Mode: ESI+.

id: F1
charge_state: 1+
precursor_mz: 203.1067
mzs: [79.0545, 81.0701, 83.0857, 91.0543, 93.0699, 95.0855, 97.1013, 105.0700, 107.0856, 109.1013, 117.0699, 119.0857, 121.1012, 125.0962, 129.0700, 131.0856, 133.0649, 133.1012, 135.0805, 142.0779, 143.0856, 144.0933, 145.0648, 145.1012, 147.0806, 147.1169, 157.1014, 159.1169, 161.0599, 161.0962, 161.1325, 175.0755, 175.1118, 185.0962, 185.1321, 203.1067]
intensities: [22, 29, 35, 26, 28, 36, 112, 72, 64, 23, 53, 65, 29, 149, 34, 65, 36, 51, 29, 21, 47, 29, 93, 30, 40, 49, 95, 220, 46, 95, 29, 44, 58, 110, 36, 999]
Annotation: Composition C13H15O2+; not identified further. Observed at 9.3 min.

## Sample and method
Source given for the study: environmental samples
Instrument: Q Exactive
Preparation in this study: Water and aerosol filter extracts cleaned up by PPL solid-phase extraction, analysed by non-targeted LC-MS/MS on a Q Exactive.
Material: aerosol filter extract
Title: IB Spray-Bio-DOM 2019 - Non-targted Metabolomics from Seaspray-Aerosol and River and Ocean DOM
